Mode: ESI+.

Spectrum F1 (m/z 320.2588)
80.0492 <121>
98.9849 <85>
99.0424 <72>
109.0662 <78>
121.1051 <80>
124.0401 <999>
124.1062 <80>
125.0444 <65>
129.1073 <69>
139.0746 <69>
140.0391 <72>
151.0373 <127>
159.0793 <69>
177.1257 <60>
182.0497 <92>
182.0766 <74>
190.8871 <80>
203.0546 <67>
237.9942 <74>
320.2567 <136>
The ion is C20H34NO2+. Observed at 2.6 min.
Annotated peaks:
80.0492: C5H6N+
124.0401: C6H6NO2+
139.0746: C8H11O2+
320.2567: C20H34NO2+ precursor

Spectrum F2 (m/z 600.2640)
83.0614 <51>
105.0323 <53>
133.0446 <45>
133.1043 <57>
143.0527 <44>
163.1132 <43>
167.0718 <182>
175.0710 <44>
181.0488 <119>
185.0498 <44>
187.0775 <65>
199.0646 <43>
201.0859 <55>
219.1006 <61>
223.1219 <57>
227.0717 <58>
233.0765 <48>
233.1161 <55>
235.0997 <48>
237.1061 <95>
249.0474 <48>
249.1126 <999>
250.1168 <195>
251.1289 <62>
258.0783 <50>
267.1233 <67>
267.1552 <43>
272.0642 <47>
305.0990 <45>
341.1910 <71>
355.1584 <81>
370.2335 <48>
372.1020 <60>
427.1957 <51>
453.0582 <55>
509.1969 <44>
Lyoniresinol 9'-glucoside, COc1cc(C2c3c(cc(OC)c(O)c3OC)CC(CO)C2COC2OC(CO)C(O)C(O)C2O)cc(OC)c1O or a close isomer (C28H38O13, [M+NH4]+). Observed at 2.8 min.
Annotated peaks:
181.0488: C9H9O4+
219.1006: C13H15O3+
227.0717: C14H11O3+
233.1161: C14H17O3+
249.1126: C14H17O4+
251.1289: C14H19O4+
267.1233: C14H19O5+
341.1910: C25H25O+
355.1584: C14H27O10+
427.1957: C21H31O9+
Ranked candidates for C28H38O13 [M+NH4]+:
Lyoniresinol 9'-glucoside, COc1cc(C2c3c(cc(OC)c(O)c3OC)CC(CO)C2COC2OC(CO)C(O)C(O)C2O)cc(OC)c1O: 46%
Lyoniresinol 9-glucoside, COc1cc(C2c3c(cc(OC)c(O)c3OC)CC(COC3OC(CO)C(O)C(O)C3O)C2CO)cc(OC)c1O: 6%
something else: 48%

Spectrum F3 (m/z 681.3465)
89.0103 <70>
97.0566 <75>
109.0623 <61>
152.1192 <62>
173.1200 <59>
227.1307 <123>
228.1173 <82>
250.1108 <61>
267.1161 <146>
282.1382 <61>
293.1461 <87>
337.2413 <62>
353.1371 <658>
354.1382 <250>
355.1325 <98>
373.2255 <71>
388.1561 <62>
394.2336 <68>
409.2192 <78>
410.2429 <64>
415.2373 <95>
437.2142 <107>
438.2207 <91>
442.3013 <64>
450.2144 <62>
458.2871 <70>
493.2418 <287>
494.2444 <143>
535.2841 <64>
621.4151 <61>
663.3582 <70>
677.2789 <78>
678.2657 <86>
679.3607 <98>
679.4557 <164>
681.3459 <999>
Ion C38H43F2N8O2+; neutral C38H42F2N8O2, RDBE 21; structure open. Observed at 5.2 min.
Annotated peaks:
97.0566: C2H7F2N2+
173.1200: C7H14FN4+
228.1173: C15H15FN+
353.1371: C22H19F2O2+
409.2192: C24H27F2N4+
681.3459: C38H43F2N8O2+ precursor

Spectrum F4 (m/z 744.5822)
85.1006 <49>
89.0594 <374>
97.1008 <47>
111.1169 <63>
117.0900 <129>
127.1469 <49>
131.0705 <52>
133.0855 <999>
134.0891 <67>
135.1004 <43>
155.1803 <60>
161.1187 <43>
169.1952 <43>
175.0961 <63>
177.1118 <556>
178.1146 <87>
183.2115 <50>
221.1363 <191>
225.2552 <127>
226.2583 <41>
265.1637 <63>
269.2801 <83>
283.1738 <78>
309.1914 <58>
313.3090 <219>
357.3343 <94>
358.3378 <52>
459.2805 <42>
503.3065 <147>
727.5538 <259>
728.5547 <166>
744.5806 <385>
Likely formula C38H78O12 ([M+NH4]+, ion C38H82NO12+). Observed at 7.8 min.
Annotated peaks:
85.1006: C6H13+
89.0594: C4H9O2+
97.1008: C7H13+
111.1169: C8H15+
117.0900: C6H13O2+
131.0705: C6H11O3+
133.0855: C6H13O3+
155.1803: C11H23+
169.1952: C12H25+
175.0961: C8H15O4+
177.1118: C8H17O4+
183.2115: C13H27+
265.1637: C12H25O6+
283.1738: C12H27O7+
309.1914: C14H29O7+
313.3090: C20H41O2+
357.3343: C22H45O3+
459.2805: C20H43O11+
503.3065: C22H47O12+
727.5538: C38H79O12+
728.5547: C37H78NO12+
744.5806: C38H82NO12+ precursor
Ranked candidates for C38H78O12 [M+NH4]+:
CCCCCCCCCCCCCCCCOCCOCCOCCOCCOCCOCCOCCOCCOCCOCCOCCO: 43%
something else: 57%

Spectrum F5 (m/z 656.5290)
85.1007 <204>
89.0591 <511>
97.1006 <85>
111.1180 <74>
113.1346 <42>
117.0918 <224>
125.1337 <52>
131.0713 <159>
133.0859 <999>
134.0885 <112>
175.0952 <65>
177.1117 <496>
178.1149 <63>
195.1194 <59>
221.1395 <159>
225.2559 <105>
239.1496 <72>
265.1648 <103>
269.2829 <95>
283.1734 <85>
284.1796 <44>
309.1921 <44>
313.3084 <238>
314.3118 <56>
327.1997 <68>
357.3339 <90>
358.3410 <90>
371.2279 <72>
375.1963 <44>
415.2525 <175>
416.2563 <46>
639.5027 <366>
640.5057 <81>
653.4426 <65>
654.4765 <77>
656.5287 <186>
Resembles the [M+NH4]+ spectrum of Polidocanol (CCCCCCCCCCCCOCCOCCOCCOCCOCCOCCOCCOCCOCCO, m/z 600.4681); the precursor differs by +C4H8. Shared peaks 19, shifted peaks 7. So [M+NH4]+ of C34H70O10. The formula is firmer than the structure. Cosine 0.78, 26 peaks. Observed at 7.8 min.
Annotated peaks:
85.1007: C6H13+
97.1006: C7H13+
117.0918: C6H13O2+
131.0713: C6H11O3+
239.1496: C10H23O6+
265.1648: C12H25O6+
269.2829: C18H37O+
309.1921: C14H29O7+
313.3084: C20H41O2+
327.1997: C14H31O8+
371.2279: C16H35O9+
415.2525: C18H39O10+
639.5027: C34H71O10+
656.5287: C34H74NO10+ precursor

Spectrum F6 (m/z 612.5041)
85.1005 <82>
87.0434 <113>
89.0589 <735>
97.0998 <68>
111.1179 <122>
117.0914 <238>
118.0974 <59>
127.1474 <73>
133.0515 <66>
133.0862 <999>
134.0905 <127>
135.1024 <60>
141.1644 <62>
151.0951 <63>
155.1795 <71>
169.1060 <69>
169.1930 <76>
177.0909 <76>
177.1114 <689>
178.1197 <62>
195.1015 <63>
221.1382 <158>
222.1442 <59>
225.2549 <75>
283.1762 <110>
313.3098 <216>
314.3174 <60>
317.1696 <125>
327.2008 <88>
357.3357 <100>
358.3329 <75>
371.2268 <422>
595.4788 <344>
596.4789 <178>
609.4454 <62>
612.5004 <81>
Likely formula C32H66O9 ([M+NH4]+, ion C32H70NO9+). Likely class: Organooxygen compounds. Observed at 7.8 min.
Annotated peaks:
85.1005: C6H13+
87.0434: C4H7O2+
117.0914: C6H13O2+
127.1474: C9H19+
135.1024: C6H15O3+
141.1644: C10H21+
155.1795: C11H23+
177.0909: C11H13O2+
195.1015: C11H15O3+
283.1762: C12H27O7+
313.3098: C20H41O2+
327.2008: C14H31O8+
371.2268: C16H35O9+
595.4788: C32H67O9+
612.5004: C32H70NO9+ precursor
Ranked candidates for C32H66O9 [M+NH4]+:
CCCCCCCCCCCCCCCCOCCOCCOCCOCCOCCOCCOCCOCCO: 48%
something else: 52%

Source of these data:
Source: Homo sapiens
Acquired on: maXis
Sample metadata: clinical group: transplant recipients, chronic illness; time: lab visit; extract: methanol 100%; material: hand skin swab; side: Left; method: reverse phase C18, ESI positive, maXis Impact HD; treatment: immunosuppressant therapy after organ transplant
Data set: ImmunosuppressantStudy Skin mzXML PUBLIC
